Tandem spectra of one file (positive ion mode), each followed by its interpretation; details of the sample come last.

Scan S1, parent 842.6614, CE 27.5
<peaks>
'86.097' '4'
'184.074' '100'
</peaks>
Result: Ion C48H93NO8P+, likely [M+H]+ of C48H92NO8P; structure open. Confidence 0.99. tR 15.0 min.
Peak formulas, by exact mass: 184.074 C5H15NO4P+

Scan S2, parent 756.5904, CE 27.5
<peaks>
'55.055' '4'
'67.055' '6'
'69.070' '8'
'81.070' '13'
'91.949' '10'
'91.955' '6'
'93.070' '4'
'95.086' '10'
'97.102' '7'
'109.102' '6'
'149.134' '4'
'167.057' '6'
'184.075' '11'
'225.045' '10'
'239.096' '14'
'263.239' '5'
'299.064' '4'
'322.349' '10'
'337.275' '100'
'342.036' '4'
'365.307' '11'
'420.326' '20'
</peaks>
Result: Composition C43H83NO7P+; not identified further. Likely class: Glycerophospholipids. Confidence 1.00. tR 15.0 min.
Peak formulas, by exact mass: 55.055 C4H7+; 67.055 C5H7+; 69.070 C5H9+; 81.070 C6H9+; 95.086 C7H11+; 97.102 C7H13+; 109.102 C8H13+; 149.134 C11H17+; 263.239 C18H31O+; 322.349 C22H44N+; 337.275 C21H37O3+; 365.307 C23H41O3+; 420.326 C22H47NO4P+

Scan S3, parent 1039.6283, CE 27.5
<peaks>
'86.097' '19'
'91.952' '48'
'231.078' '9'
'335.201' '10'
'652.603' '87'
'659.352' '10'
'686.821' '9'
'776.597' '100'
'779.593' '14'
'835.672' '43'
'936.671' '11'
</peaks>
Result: No confident match or formula. tR 15.0 min.

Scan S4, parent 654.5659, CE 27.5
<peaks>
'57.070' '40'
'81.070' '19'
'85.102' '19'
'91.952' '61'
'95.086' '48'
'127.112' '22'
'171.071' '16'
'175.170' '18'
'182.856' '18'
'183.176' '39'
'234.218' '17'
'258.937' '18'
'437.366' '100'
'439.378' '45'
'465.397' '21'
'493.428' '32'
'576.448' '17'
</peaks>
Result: Lipid: TG 36:1 (C39H72O6, [M+NH4]+). tR 15.1 min.
Peak formulas, by exact mass: 57.070 C4H9+; 81.070 C6H9+; 85.102 C6H13+; 95.086 C7H11+; 127.112 C8H15O+; 175.170 C10H23O2+; 183.176 C12H23O+; 437.366 C27H49O4+; 439.378 C27H51O4+; 465.397 C29H53O4+; 493.428 C31H57O4+

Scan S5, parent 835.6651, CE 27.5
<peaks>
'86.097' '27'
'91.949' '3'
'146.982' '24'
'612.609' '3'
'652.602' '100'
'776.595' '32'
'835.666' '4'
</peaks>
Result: Lipid SM 42:2;O2 (C47H93N2O6P, [M+Na]+); chains and positions are not fixed. Confidence 0.96. tR 15.1 min.
Peak formulas, by exact mass: 86.097 C5H12N+; 146.982 C2H5NaO4P+; 776.595 C44H84NNaO6P+ (C3H9N lost); 835.666 C47H93N2NaO6P+ precursor

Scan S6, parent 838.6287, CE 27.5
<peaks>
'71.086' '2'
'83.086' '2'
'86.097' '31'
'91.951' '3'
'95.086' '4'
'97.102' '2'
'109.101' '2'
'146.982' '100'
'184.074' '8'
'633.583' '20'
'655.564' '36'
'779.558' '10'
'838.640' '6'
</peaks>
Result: Lipid PC 38:1 (C46H90NO8P, [M+Na]+); chains and positions are not fixed. This ion alone may not settle the call. Confidence 0.92. tR 15.1 min.
Peak formulas, by exact mass: 86.097 C5H12N+; 146.982 C2H5NaO4P+; 779.558 C43H81NaO8P+ (C3H9N lost); 838.640 C46H90NNaO8P+ precursor

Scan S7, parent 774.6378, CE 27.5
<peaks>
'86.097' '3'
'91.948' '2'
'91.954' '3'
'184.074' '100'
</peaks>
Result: Lipid: PC O-36:1 (C44H88NO7P, [M+H]+). tR 15.2 min.
Peak formulas, by exact mass: 184.074 C5H15NO4P+

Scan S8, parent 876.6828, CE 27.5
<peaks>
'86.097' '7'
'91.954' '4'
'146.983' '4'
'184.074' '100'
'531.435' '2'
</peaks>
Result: Lipid PC O-44:6 (C52H94NO7P, [M+H]+); chains and positions are not fixed. Confidence 0.95. tR 15.2 min.
Peak formulas, by exact mass: 86.097 C5H12N+; 184.074 C5H15NO4P+

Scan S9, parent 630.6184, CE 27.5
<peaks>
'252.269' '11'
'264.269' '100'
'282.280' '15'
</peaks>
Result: Cer 18:1;O2/24:1, C42H81NO3, [M+H-H2O]+; ceramide by its class-specific fragments. tR 15.3 min.
Peak formulas, by exact mass: 252.269 C17H34N+; 264.269 C18H34N+; 282.280 C18H36NO+

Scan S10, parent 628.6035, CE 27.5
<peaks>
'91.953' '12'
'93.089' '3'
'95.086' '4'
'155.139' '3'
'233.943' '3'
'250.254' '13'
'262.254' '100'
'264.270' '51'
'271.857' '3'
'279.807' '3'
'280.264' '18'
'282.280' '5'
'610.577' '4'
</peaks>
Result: ceramide; Cer 42:3;O2; C42H79NO3; [M+H-H2O]+. tR 15.3 min.
Peak formulas, by exact mass: 95.086 C7H11+; 250.254 C17H32N+; 262.254 C18H32N+; 264.270 C18H34N+; 280.264 C18H34NO+; 282.280 C18H36NO+

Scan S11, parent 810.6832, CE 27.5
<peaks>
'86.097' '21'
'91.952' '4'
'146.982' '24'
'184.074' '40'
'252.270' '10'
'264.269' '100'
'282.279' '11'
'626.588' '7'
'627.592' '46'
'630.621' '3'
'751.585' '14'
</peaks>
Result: HexCer 18:1;O2/24:1, C48H91NO8, [M+H]+; hexosylceramide by its class-specific fragments. tR 15.3 min.
Peak formulas, by exact mass: 252.270 C17H34N+; 264.269 C18H34N+; 282.279 C18H36NO+; 627.592 C39H79O5+

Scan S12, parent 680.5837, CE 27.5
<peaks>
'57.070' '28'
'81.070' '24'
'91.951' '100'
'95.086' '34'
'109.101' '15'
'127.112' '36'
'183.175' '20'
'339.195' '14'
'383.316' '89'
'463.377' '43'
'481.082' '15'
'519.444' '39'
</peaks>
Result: Level 3: TG 38:2 | C41H74O6 | [M+NH4]+. tR 15.3 min.
Peak formulas, by exact mass: 57.070 C4H9+; 81.070 C6H9+; 95.086 C7H11+; 109.101 C8H13+; 127.112 C8H15O+; 183.175 C12H23O+; 383.316 C23H43O4+; 463.377 C29H51O4+; 519.444 C33H59O4+

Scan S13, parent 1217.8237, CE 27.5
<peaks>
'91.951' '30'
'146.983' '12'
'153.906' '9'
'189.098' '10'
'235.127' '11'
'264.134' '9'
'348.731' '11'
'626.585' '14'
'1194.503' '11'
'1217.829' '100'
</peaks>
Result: Unknown. tR 15.3 min.

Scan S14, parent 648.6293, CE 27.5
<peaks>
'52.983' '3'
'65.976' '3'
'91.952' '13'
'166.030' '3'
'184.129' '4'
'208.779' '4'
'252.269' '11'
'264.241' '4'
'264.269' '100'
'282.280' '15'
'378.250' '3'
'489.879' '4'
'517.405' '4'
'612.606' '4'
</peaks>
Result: Lipid: Cer 18:1;O2/24:1 (C42H81NO3, [M+H]+). Double-bond positions are not determined. tR 15.3 min.
Peak formulas, by exact mass: 252.269 C17H34N+; 264.269 C18H34N+; 282.280 C18H36NO+; 612.606 C42H78NO+ (2 H2O lost)

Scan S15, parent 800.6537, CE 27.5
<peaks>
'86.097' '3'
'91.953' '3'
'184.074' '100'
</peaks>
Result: Lipid: PC O-38:2 (C46H90NO7P, [M+H]+). Sum composition; the individual chains are not resolved. tR 15.4 min.
Peak formulas, by exact mass: 184.074 C5H15NO4P+

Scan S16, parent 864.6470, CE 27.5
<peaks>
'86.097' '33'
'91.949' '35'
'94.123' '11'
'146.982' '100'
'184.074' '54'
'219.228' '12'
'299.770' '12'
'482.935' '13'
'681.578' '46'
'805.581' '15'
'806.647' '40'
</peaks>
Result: Lipid PC 40:2 (C48H92NO8P, [M+Na]+); chains and positions are not fixed. This ion alone may not settle the call. Confidence 0.91. tR 15.4 min.
Peak formulas, by exact mass: 86.097 C5H12N+; 146.982 C2H5NaO4P+; 805.581 C45H83NaO8P+ (C3H9N lost)

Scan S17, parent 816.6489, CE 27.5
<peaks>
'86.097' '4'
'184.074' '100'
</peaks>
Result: Ion C46H91NO8P+, likely [M+H]+ of C46H90NO8P; structure open. Likely class: Glycerophospholipids. Confidence 1.00. tR 15.4 min.
Peak formulas, by exact mass: 184.074 C5H15NO4P+

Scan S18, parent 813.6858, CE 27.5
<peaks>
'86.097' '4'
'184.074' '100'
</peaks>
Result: Ion C47H94N2O6P+, likely [M+H]+ of C47H93N2O6P; structure open. Likely class: Sphingolipids. Confidence 0.99. tR 15.4 min.
Peak formulas, by exact mass: 184.074 C5H15NO4P+

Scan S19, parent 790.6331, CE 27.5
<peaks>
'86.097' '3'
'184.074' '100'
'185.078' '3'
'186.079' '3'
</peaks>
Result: phosphatidylcholine; PC 36:0; C44H88NO8P; [M+H]+. tR 15.4 min.
Peak formulas, by exact mass: 184.074 C5H15NO4P+

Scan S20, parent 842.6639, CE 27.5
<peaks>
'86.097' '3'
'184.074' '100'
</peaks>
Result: Ion C48H93NO8P+, likely [M+H]+ of C48H92NO8P; structure open. Confidence 0.99. tR 15.4 min.
Peak formulas, by exact mass: 184.074 C5H15NO4P+

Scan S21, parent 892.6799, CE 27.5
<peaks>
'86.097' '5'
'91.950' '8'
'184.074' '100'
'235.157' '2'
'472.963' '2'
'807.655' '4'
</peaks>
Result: phosphatidylcholine; PC 44:5; C52H94NO8P; [M+H]+. Only the total of carbons and double bonds is known. tR 15.4 min.
Peak formulas, by exact mass: 86.097 C5H12N+; 184.074 C5H15NO4P+

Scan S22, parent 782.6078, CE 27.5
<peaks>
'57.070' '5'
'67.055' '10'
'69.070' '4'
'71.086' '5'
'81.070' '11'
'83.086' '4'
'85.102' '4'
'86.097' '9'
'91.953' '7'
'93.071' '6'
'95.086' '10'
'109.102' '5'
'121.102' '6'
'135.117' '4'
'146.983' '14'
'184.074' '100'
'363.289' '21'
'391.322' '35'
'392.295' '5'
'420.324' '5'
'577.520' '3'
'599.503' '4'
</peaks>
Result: Composition C45H85NO7P+; not identified further. Confidence 0.97. tR 15.4 min.
Peak formulas, by exact mass: 57.070 C4H9+; 67.055 C5H7+; 69.070 C5H9+; 71.086 C5H11+; 81.070 C6H9+; 83.086 C6H11+; 86.097 C5H12N+; 93.071 C7H9+; 95.086 C7H11+; 109.102 C8H13+; 121.102 C9H13+; 184.074 C5H15NO4P+; 363.289 C23H39O3+; 391.322 C25H43O3+; 599.503 C39H67O4+

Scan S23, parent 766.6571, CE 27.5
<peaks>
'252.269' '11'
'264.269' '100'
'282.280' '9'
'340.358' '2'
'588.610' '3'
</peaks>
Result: Ion C46H88NO7+, likely [M+H-H2O]+ of C46H89NO8; structure open. Confidence 0.99. tR 15.4 min.
Peak formulas, by exact mass: 252.269 C17H34N+; 264.269 C18H34N+; 282.280 C18H36NO+

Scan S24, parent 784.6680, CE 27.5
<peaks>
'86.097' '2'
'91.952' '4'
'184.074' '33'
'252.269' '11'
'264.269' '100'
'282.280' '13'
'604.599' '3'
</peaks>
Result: HexCer 18:1;O2/22:0, C46H89NO8, [M+H]+; hexosylceramide by its class-specific fragments. tR 15.4 min.
Peak formulas, by exact mass: 252.269 C17H34N+; 264.269 C18H34N+; 282.280 C18H36NO+

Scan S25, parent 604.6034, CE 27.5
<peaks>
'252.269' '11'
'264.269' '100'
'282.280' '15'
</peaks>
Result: [M+H-H2O]+ of Cer 18:1;O2/22:0, C40H79NO3 (rule-based lipid annotation). Double-bond positions are not determined. tR 15.4 min.
Peak formulas, by exact mass: 252.269 C17H34N+; 264.269 C18H34N+; 282.280 C18H36NO+

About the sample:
Species: Mus musculus
Acquired on: Thermo Q Exactive Orbitrap
Study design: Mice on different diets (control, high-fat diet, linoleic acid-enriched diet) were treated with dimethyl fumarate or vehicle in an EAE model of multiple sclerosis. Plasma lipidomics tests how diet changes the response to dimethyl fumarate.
Treatment: dimethyl fumarate
Medium: linoleic acid-enriched diet
Material: blood plasma
This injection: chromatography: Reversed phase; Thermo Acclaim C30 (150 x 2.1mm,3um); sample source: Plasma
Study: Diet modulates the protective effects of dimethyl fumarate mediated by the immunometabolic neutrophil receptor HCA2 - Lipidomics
